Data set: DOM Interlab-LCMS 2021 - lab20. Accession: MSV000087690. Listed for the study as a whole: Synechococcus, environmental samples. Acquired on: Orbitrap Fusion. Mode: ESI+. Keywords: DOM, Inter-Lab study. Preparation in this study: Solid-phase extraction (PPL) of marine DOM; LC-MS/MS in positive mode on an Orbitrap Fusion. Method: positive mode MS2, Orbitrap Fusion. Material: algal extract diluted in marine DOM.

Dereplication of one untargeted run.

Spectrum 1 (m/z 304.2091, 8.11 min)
MEDIUM: 125.0584 [C7H9O2+ loss of C8H21NO3], 135.1154 [C10H15+ loss of C5H15NO5], 149.1309 [C11H17+ loss of C4H13NO5], 205.1200 [C13H17O2+ loss of C2H13NO3], 223.1304 [C13H19O3+ loss of C2H11NO2], 237.1458 [C14H21O3+ loss of CH9NO2], 255.1562 [C14H23O4+ loss of CH7NO]. TALL: 159.1150 [C12H15+ loss of C3H15NO5], 177.1254 [C12H17O+ loss of C3H13NO4], 209.1512 [C13H21O2+ loss of C2H9NO3].
Assignment: Composition C15H30NO5+; not identified further. Confidence 1.00.

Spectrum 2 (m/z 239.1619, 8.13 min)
MEDIUM: 123.0792 [C8H11O+ loss of C6H12O2], 133.0998 [C10H13+ loss of C4H10O3], 135.1154 [C10H15+ loss of C4H8O3], 175.1463 [C13H19+ loss of CH2O2 + H2O], 179.1411 [C12H19O+ loss of C2H4O2]. TALL: 161.1307 [C12H17+ loss of C2H6O3], 189.1253 [C13H17O+ loss of CH6O2], 207.1357 [C13H19O2+ loss of CH4O], 211.1669 [C13H23O2+ loss of CO], 239.1615 [C14H23O3+ (precursor)].
Assignment: Composition C14H23O3+; not identified further. Confidence 1.00.

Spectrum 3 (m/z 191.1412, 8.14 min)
SHORT: 121.0999 [C9H13+ loss of C4H6O], 133.0998 [C10H13+ loss of C3H6O], 135.0789 [C9H11O+ loss of C4H8], 135.1154 [C10H15+ loss of C3H4O], 145.0996 [C11H13+ loss of C2H6O], 149.0944 [C10H13O+ loss of C3H6], 173.0942. MEDIUM: 121.0635 [C8H9O+ loss of C5H10], 131.0841 [C10H11+ loss of C3H8O]. TALL: 191.1408 [C13H19O+ (precursor)].
Assignment: Composition C13H19O+; not identified further. Confidence 1.00.

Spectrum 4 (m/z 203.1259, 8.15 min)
SHORT: 143.1051, 157.0996, 171.0997 [C9H15O3+ loss of CH4O], 185.1150, 189.1100 [C9H17O4+ loss of CH2]. MEDIUM: 135.0790 [C9H11O+ loss of CH8O3], 153.0893 [C9H13O2+ loss of CH6O2], 157.1205 [C9H17O2+ loss of CH2O2]. TALL: 125.0947 [C8H13O+ loss of C2H6O3], 203.1255 [C10H19O4+ (precursor)].
Assignment: Composition C10H19O4+; not identified further. May be an in-source fragment. Confidence 1.00.

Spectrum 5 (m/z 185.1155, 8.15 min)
SHORT: 120.9634, 125.0583 [C7H9O2+ loss of C3H8O], 139.9863, 140.9942, 153.0890 [C9H13O2+ loss of CH4O], 170.1071. MEDIUM: 135.0789 [C9H11O+ loss of CH6O2], 142.0761, 157.0994. TALL: 125.0947 [C8H13O+ loss of C2H4O2].
Assignment: Composition C10H17O3+; not identified further. Confidence 0.98.

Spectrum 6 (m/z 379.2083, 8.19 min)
MEDIUM: 273.1818 [C18H25O2+ loss of C3H6O4], 283.1658 [C19H23O2+ loss of C2H8O4], 291.1921 [C18H27O3+ loss of C3H4O3], 301.1764 [C19H25O3+ loss of C2H6O3], 305.1349 [C17H21O5+ loss of C4H10O], 319.1864 [C19H27O4+ loss of C2H4O2], 329.1711 [C20H25O4+ loss of CH6O2], 361.1971 [C21H29O5+ loss of H2O]. TALL: 347.1815 [C20H27O5+ loss of CH4O], 379.2057 [C21H31O6+ (precursor)].
Assignment: Likely formula C21H30O6 ([M+H]+, ion C21H31O6+). Confidence 0.72.

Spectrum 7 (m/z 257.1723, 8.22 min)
SHORT: 133.0998 [C10H13+ loss of C4H12O4]. MEDIUM: 123.0791 [C8H11O+ loss of C6H14O3], 147.1152 [C11H15+ loss of C3H10O4], 171.1150 [C13H15+ loss of CH10O4], 189.1252 [C13H17O+ loss of CH8O3], 225.1461 [C13H21O3+ loss of CH4O], 243.1564 [C13H23O4+ loss of CH2]. TALL: 161.1307 [C12H17+ loss of C2H8O4], 179.1411 [C12H19O+ loss of C2H6O3], 207.1357 [C13H19O2+ loss of CH6O2].
Assignment: Composition C14H25O4+; not identified further. Confidence 1.00.

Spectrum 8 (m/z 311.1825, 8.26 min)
MEDIUM: 153.0528 [C8H9O3+ loss of C9H18O2], 191.1044 [C12H15O2+ loss of C5H12O3], 233.1510 [C15H21O2+ loss of C2H6O3], 251.1616 [C15H23O3+ loss of C2H4O2], 255.1199 [C13H19O5+ loss of C4H8], 279.1559 [C16H23O4+ loss of CH4O], 293.1713 [C17H25O4+ loss of H2O], 311.1806 [C17H27O5+ (precursor)]. TALL: 209.1149 [C12H17O3+ loss of C5H10O2], 237.1095 [C13H17O4+ loss of C4H10O].
Assignment: Ion formula probably C17H27O5+. Confidence 0.88.

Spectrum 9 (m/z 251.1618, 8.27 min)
TALL: 135.0790 [C9H11O+ loss of C6H12O2], 149.0945 [C10H13O+ loss of C5H10O2], 159.1150 [C12H15+ loss of C3H8O3], 173.1305 [C13H17+ loss of C2H6O3], 177.1253 [C12H17O+ loss of C3H6O2], 191.1044 [C12H15O2+ loss of C3H8O], 191.1408 [C13H19O+ loss of C2H4O2], 219.1354 [C14H19O2+ loss of CH4O], 233.1508 [C15H21O2+ loss of H2O], 251.1618 [C15H23O3+ (precursor)].
Assignment: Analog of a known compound (CC(C(=O)O)=C1CCC2(C)CCC(=O)C(C)C2C1=O); mass difference -13.9793, +H2 -O. Formula C15H22O3, [M+H]+. The link is tentative.

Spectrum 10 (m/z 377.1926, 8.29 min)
MEDIUM: 239.1404 [C17H19O+ loss of C4H10O5], 243.1564 [C13H23O4+ loss of C8H6O2], 271.1661 [C18H23O2+ loss of C3H6O4], 285.1455 [C18H21O3+ loss of C3H8O3], 299.1610 [C19H23O3+ loss of C2H6O3], 317.1707 [C19H25O4+ loss of C2H4O2], 327.1553 [C20H23O4+ loss of CH6O2], 345.1654 [C20H25O5+ loss of CH4O], 359.1814 [C21H27O5+ loss of H2O]. TALL: 377.1902 [C21H29O6+ (precursor)].
Assignment: Likely formula C21H28O6 ([M+H]+, ion C21H29O6+). Confidence 0.87.

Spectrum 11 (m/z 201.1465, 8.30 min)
SHORT: 123.1155, 186.1018. MEDIUM: 121.0999 [C9H13+ loss of C2H8O3], 141.1258 [C9H17O+ loss of C2H4O2], 155.1413 [C10H19O+ loss of CH2O2], 165.1255 [C11H17O+ loss of 2 H2O], 183.1359 [C11H19O2+ loss of H2O]. TALL: 137.1310 [C10H17+ loss of CH2O2 + H2O], 147.1152 [C11H15+ loss of 3 H2O], 201.1462 [C11H21O3+ (precursor)].
Assignment: Composition C11H21O3+; not identified further. Confidence 1.00.

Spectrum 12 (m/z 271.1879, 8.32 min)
SHORT: 133.0997 [C10H13+ loss of C5H14O4], 147.1152 [C11H15+ loss of C4H12O4], 185.1302 [C14H17+ loss of CH10O4], 203.1408 [C14H19O+ loss of CH8O3], 211.1095, 253.1776 [C15H25O3+ loss of H2O]. MEDIUM: 175.1462 [C13H19+ loss of C2H8O4], 211.1670 [C13H23O2+ loss of C2H4O2]. TALL: 221.1511 [C14H21O2+ loss of CH6O2], 239.1615 [C14H23O3+ loss of CH4O].
Assignment: Likely formula C15H26O4 ([M+H]+, ion C15H27O4+). Confidence 0.89.

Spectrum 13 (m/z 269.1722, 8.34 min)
TALL: 123.1155 [C9H15+ loss of C6H10O4], 135.0790 [C9H11O+ loss of C6H14O3], 153.0893 [C9H13O2+ loss of C6H12O2], 163.1463 [C12H19+ loss of C3H6O4], 165.1620 [C12H21+ loss of C3H4O4], 181.1567 [C12H21O+ loss of C3H4O3], 195.0994 [C11H15O3+ loss of C4H10O], 209.1513 [C13H21O2+ loss of C2H4O2], 251.1613 [C15H23O3+ loss of H2O], 269.1718 [C15H25O4+ (precursor)].
Assignment: Composition C15H25O4+; not identified further. Confidence 0.99.

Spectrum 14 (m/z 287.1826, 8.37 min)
MEDIUM: 135.1154 [C10H15+ loss of C5H12O5], 159.1151 [C12H15+ loss of C3H12O5], 163.1100, 177.1255 [C12H17O+ loss of C3H10O4], 187.1097 [C13H15O+ loss of C2H12O4], 195.1358 [C12H19O2+ loss of C3H8O3]. TALL: 153.1257 [C10H17O+ loss of C5H10O4], 205.1201 [C13H17O2+ loss of C2H10O3], 223.1304 [C13H19O3+ loss of C2H8O2], 241.1408 [C13H21O4+ loss of C2H6O].
Assignment: Likely formula C15H26O5 ([M+H]+, ion C15H27O5+). Confidence 0.97.

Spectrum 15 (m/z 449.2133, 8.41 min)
SHORT: 173.0943 [C12H13O+], 339.1554 [C21H23O4+ loss of C3H10O4], 357.1658 [C21H25O5+ loss of C3H8O3], 371.1815 [C22H27O5+ loss of C2H6O3]. MEDIUM: 399.1765 [C23H27O6+ loss of CH6O2], 417.1869 [C23H29O7+ loss of CH4O], 417.2819, 431.2025 [C24H31O7+ loss of H2O], 431.2386. TALL: 449.2107 [C24H33O8+ (precursor)].
Assignment: Likely formula C24H32O8 ([M+H]+, ion C24H33O8+). Confidence 0.72.

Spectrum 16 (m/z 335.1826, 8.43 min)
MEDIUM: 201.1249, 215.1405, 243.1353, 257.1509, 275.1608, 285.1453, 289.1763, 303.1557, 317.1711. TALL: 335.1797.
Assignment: Unknown.

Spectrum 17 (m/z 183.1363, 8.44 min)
MEDIUM: 123.1156 [C9H15+ loss of C2H4O2], 154.9885, 155.0838, 165.0891, 165.1255 [C11H17O+ loss of H2O]. TALL: 123.0792 [C8H11O+ loss of C3H8O], 137.1310 [C10H17+ loss of CH2O2], 141.9818, 147.1152 [C11H15+ loss of 2 H2O], 183.1358 [C11H19O2+ (precursor)].
Assignment: Composition C11H19O2+; not identified further. Confidence 1.00.

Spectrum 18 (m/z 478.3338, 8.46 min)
SHORT: 266.2815 [C18H36N+], 308.2916 [C20H38NO+ loss of C4H10O7], 442.3117 [C24H44NO6+ loss of 2 H2O]. MEDIUM: 326.3020 [C20H40NO2+ loss of C4H8O6], 344.3124 [C20H42NO3+ loss of C4H6O5], 367.3045, 460.3225 [C24H46NO7+ loss of H2O]. TALL: 284.2918 [C18H38NO+ loss of C6H10O7], 302.3022 [C18H40NO2+ loss of C6H8O6], 478.3327 [C24H48NO8+ (precursor)].
Assignment: Likely formula C24H47NO8 ([M+H]+, ion C24H48NO8+). Confidence 0.94.

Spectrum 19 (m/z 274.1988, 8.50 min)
SHORT: 147.1152 [C11H15+ loss of C3H13NO4], 257.1719 [C14H25O4+ loss of NH3]. MEDIUM: 171.1150 [C13H15+ loss of CH13NO4], 189.1253 [C13H17O+ loss of CH11NO3], 225.1460 [C13H21O3+ loss of CH7NO], 239.1615 [C14H23O3+ loss of H2O + NH3]. TALL: 161.1307 [C12H17+ loss of C2H11NO4], 179.1411 [C12H19O+ loss of C2H9NO3], 207.1357 [C13H19O2+ loss of CH9NO2], 243.1564 [C13H23O4+ loss of CH5N].
Assignment: Composition C14H28NO4+; not identified further. Confidence 1.00.

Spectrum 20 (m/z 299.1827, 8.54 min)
SHORT: 147.1151, 165.1255 [C11H17O+ loss of C5H10O4], 179.1410, 189.1253, 193.0838, 211.0943. MEDIUM: 165.0892 [C10H13O2+ loss of C6H14O3], 281.1717 [C16H25O4+ loss of H2O]. TALL: 207.1357 [C13H19O2+ loss of C3H8O3], 249.1458 [C15H21O3+ loss of CH6O2].
Assignment: Composition C16H27O5+; not identified further. Confidence 1.00.

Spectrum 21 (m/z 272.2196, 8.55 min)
SHORT: 135.1155 [C10H15+ loss of C5H15NO3], 187.1461 [C14H19+ loss of CH11NO3], 212.1986 [C13H26NO+ loss of C2H4O2], 222.1826 [C14H24NO+ loss of CH6O2]. MEDIUM: 121.1000 [C9H13+ loss of C6H17NO3], 177.1619 [C13H21+ loss of C2H9NO3], 194.1882 [C13H24N+ loss of C2H6O3], 195.1722 [C13H23O+ loss of C2H7NO2]. TALL: 156.1729 [C10H22N+ loss of C5H8O3], 240.1931 [C14H26NO2+ loss of CH4O].
Assignment: Likely formula C15H29NO3 ([M+H]+, ion C15H30NO3+). Confidence 0.94.

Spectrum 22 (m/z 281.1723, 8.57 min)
SHORT: 133.0998 [C10H13+ loss of C6H12O4], 189.1253 [C13H17O+ loss of C3H8O3], 203.1408 [C14H19O+ loss of C2H6O3]. MEDIUM: 165.0892 [C10H13O2+ loss of C6H12O2], 165.1257 [C11H17O+ loss of C5H8O3], 221.1512 [C14H21O2+ loss of C2H4O2], 225.1097 [C12H17O4+ loss of C4H8], 281.1717 [C16H25O4+ (precursor)]. TALL: 207.1357 [C13H19O2+ loss of C3H6O2], 249.1459 [C15H21O3+ loss of CH4O].
Assignment: Level 3: related to the [M+H]+ ion of Methyl jasmonate, CCC=CCC1C(=O)CCC1CC(=O)OC, with +C3H4O (+56.0262 Da). Likely C16H24O4, observed as [M+H]+. The link is tentative. May be an in-source fragment of 20.

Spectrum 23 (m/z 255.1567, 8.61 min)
MEDIUM: 145.0996 [C11H13+ loss of C3H10O4], 149.1308 [C11H17+ loss of C3H6O4], 159.1151 [C12H15+ loss of C2H8O4], 177.1254 [C12H17O+ loss of C2H6O3], 187.1097 [C13H15O+ loss of CH8O3], 205.1200 [C13H17O2+ loss of CH6O2], 223.1304 [C13H19O3+ loss of CH4O]. TALL: 167.1412 [C11H19O+ loss of C3H4O3], 195.1357 [C12H19O2+ loss of C2H4O2], 241.1407 [C13H21O4+ loss of CH2].
Assignment: Composition C14H23O4+; not identified further. May be an in-source fragment. Confidence 1.00.

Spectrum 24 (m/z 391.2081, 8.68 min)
SHORT: 281.1506 [C19H21O2+ loss of C3H10O4], 331.1862 [C20H27O4+ loss of C2H4O2]. MEDIUM: 167.0321 [C8H7O4+], 299.1604 [C19H23O3+ loss of C3H8O3], 313.1763 [C20H25O3+ loss of C2H6O3], 341.1714 [C21H25O4+ loss of CH6O2], 359.1808 [C21H27O5+ loss of CH4O], 373.1968 [C22H29O5+ loss of H2O]. TALL: 149.0217 [C8H5O3+], 391.2057 [C22H31O6+ (precursor)].
Assignment: Composition C22H31O6+; not identified further. Confidence 0.99.

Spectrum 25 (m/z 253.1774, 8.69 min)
MEDIUM: 133.0997 [C10H13+ loss of C5H12O3], 135.1154 [C10H15+ loss of C5H10O3], 175.1462 [C13H19+ loss of C2H6O3], 189.1617 [C14H21+ loss of CH2O2 + H2O], 193.1565 [C13H21O+ loss of C2H4O2], 203.1408 [C14H19O+ loss of CH6O2], 239.1616 [C14H23O3+ loss of CH2]. TALL: 221.1512 [C14H21O2+ loss of CH4O], 225.1824 [C14H25O2+ loss of CO], 253.1770 [C15H25O3+ (precursor)].
Assignment: Composition C15H25O3+; not identified further. Confidence 1.00.

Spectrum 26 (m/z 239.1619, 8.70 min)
MEDIUM: 123.0792 [C8H11O+ loss of C6H12O2], 133.0998 [C10H13+ loss of C4H10O3], 161.1307 [C12H17+ loss of C2H6O3], 175.1462 [C13H19+ loss of CH2O2 + H2O], 179.1411 [C12H19O+ loss of C2H4O2], 193.1565 [C13H21O+ loss of CH2O2], 207.1357 [C13H19O2+ loss of CH4O]. TALL: 165.1256 [C11H17O+ loss of C3H6O2], 221.1512 [C14H21O2+ loss of H2O], 239.1616 [C14H23O3+ (precursor)].
Assignment: Composition C14H23O3+; not identified further. Confidence 1.00.

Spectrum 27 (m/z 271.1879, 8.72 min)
SHORT: 137.0946 [C9H13O+ loss of C6H14O3]. MEDIUM: 123.0791 [C8H11O+ loss of C7H16O3], 133.0998 [C10H13+ loss of C5H14O4], 175.1462 [C13H19+ loss of C2H8O4], 185.1304 [C14H17+ loss of CH10O4], 193.1566 [C13H21O+ loss of C2H6O3], 203.1408 [C14H19O+ loss of CH8O3], 239.1615 [C14H23O3+ loss of CH4O], 257.1719 [C14H25O4+ loss of CH2]. TALL: 221.1511 [C14H21O2+ loss of CH6O2].
Assignment: Likely formula C15H26O4 ([M+H]+, ion C15H27O4+). Confidence 0.99.

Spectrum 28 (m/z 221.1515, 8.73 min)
MEDIUM: 137.0946 [C9H13O+ loss of C5H8O], 161.1307 [C12H17+ loss of C2H4O2]. TALL: 123.0792 [C8H11O+ loss of C6H10O], 133.0998 [C10H13+ loss of C4H8O2], 147.1153 [C11H15+ loss of C3H6O2], 175.1463 [C13H19+ loss of CH2O2], 185.1304 [C14H17+ loss of 2 H2O], 193.1565 [C13H21O+ loss of CO], 203.1408 [C14H19O+ loss of H2O], 221.1512 [C14H21O2+ (precursor)].
Assignment: Composition C14H21O2+; not identified further. Confidence 1.00.

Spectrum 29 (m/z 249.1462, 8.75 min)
MEDIUM: 121.1000 [C9H13+ loss of C6H8O3], 133.0998 [C10H13+ loss of C5H8O3], 147.1152 [C11H15+ loss of C4H6O3], 175.0735 [C11H11O2+ loss of C4H10O], 175.1463 [C13H19+ loss of C2H2O3], 189.0892 [C12H13O2+ loss of C3H8O], 189.1253 [C13H17O+ loss of C2H4O2]. TALL: 179.0683 [C10H11O3+ loss of C5H10], 231.1354 [C15H19O2+ loss of H2O], 249.1458 [C15H21O3+ (precursor)].
Assignment: Composition C15H21O3+; not identified further. Confidence 1.00.

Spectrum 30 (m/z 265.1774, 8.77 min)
MEDIUM: 121.1000 [C9H13+ loss of C7H12O3], 159.1151 [C12H15+ loss of C4H10O3], 187.1460 [C14H19+ loss of C2H6O3], 191.1046 [C12H15O2+ loss of C4H10O], 205.1566 [C14H21O+ loss of C2H4O2]. TALL: 145.0997 [C11H13+ loss of C5H12O3], 205.1201 [C13H17O2+ loss of C3H8O], 233.1512 [C15H21O2+ loss of CH4O], 247.1665 [C16H23O2+ loss of H2O], 265.1770 [C16H25O3+ (precursor)].
Assignment: Composition C16H25O3+; not identified further. Confidence 1.00.

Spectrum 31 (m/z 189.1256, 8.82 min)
SHORT: 133.0998 [C10H13+ loss of C3H4O], 141.0684 [C11H9+ loss of C2H8O], 143.0840 [C11H11+ loss of C2H6O], 147.1153 [C11H15+ loss of C2H2O], 174.1021. MEDIUM: 145.0996 [C11H13+ loss of C2H4O], 159.1151 [C12H15+ loss of CH2O]. TALL: 156.0916 [C12H12+•], 171.1150 [C13H15+ loss of H2O], 189.1253 [C13H17O+ (precursor)].
Assignment: Composition C13H17O+; not identified further. Confidence 1.00.

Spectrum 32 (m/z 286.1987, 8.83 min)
SHORT: 137.0946 [C9H13O+ loss of C6H15NO3], 139.0739 [C8H11O2+ loss of C7H17NO2], 193.1567 [C13H21O+ loss of C2H7NO3], 237.1458 [C14H21O3+ loss of CH7NO]. MEDIUM: 149.1308 [C11H17+ loss of C4H11NO4], 151.1465 [C11H19+ loss of C4H9NO4], 236.1700, 254.1805. TALL: 195.1358 [C12H19O2+ loss of C3H9NO2], 269.1719 [C15H25O4+ loss of NH3].
Assignment: Composition C15H28NO4+; not identified further. Confidence 1.00.

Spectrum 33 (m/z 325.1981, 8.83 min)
MEDIUM: 193.0838 [C11H13O3+ loss of C7H16O2]. TALL: 153.0530 [C8H9O3+ loss of C10H20O2], 165.0893 [C10H13O2+ loss of C8H16O3], 167.0685 [C9H11O3+ loss of C9H18O2], 223.1304 [C13H19O3+ loss of C5H10O2], 237.1098 [C13H17O4+ loss of C5H12O], 269.1355 [C14H21O5+ loss of C4H8], 275.1613 [C17H23O3+ loss of CH6O2], 279.1926 [C17H27O3+ loss of CH2O2], 325.1995 [C18H29O5+ (precursor)].
Assignment: Composition C18H29O5+; not identified further. Confidence 1.00.

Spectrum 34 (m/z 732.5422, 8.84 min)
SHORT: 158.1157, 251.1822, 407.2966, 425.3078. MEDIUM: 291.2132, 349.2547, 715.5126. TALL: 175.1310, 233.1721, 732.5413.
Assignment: No confident match or formula.

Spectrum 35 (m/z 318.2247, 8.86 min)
SHORT: 173.1307 [C13H17+ loss of C3H15NO5], 191.1410 [C13H19O+ loss of C3H13NO4], 201.1252 [C14H17O+ loss of C2H15NO4], 241.1772 [C14H25O3+ loss of C2H7NO2]. MEDIUM: 167.1413 [C11H19O+ loss of C5H13NO4], 209.1514 [C13H21O2+ loss of C3H11NO3], 219.1356 [C14H19O2+ loss of C2H13NO3], 237.1459 [C14H21O3+ loss of C2H11NO2], 269.1718 [C15H25O4+ loss of CH7NO]. TALL: 255.1563 [C14H23O4+ loss of C2H9NO].
Assignment: Likely formula C16H28O5 ([M+NH4]+, ion C16H32NO5+). Confidence 0.97.
Structure candidates for C16H28O5 [M+NH4]+, most likely first: 33% dimethyl 3-oxotetradecanedioate, COC(=O)CCCCCCCCCCC(=O)CC(=O)OC; 67% something else

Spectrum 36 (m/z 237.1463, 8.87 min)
MEDIUM: 125.0583 [C7H9O2+ loss of C7H12O], 135.0791 [C9H11O+ loss of C5H10O2], 145.0997 [C11H13+ loss of C3H8O3], 159.1152 [C12H15+ loss of C2H6O3]. TALL: 121.0999 [C9H13+ loss of C5H8O3], 135.1154 [C10H15+ loss of C4H6O3], 167.1413 [C11H19O+ loss of C3H2O2], 177.1254 [C12H17O+ loss of C2H4O2], 219.1353 [C14H19O2+ loss of H2O], 237.1461 [C14H21O3+ (precursor)].
Assignment: Composition C14H21O3+; not identified further. May be an in-source fragment. Confidence 0.99.

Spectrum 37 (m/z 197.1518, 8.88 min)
MEDIUM: 135.1152 [C10H15+ loss of C2H6O2], 179.1411 [C12H19O+ loss of H2O]. TALL: 121.0999 [C9H13+ loss of C3H8O2], 123.0792 [C8H11O+ loss of C4H10O], 133.0998 [C10H13+ loss of C2H8O2], 137.0947 [C9H13O+ loss of C3H8O], 151.1465 [C11H19+ loss of CH2O2], 161.1307 [C12H17+ loss of 2 H2O], 179.1047, 197.1516 [C12H21O2+ (precursor)].
Assignment: Composition C12H21O2+; not identified further. Confidence 1.00.

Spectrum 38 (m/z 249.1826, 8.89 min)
MEDIUM: 133.0998 [C10H13+ loss of C6H12O2], 147.1153 [C11H15+ loss of C5H10O2], 163.1464 [C12H19+ loss of C4H6O2], 173.1306 [C13H17+ loss of C3H8O2], 177.1619 [C13H21+ loss of C3H4O2], 189.1617 [C14H21+ loss of C2H4O2], 203.1772 [C15H23+ loss of CH2O2], 231.1718 [C16H23O+ loss of H2O]. TALL: 213.1615 [C16H21+ loss of 2 H2O], 249.1822 [C16H25O2+ (precursor)].
Assignment: Composition C16H25O2+; not identified further. Confidence 1.00.
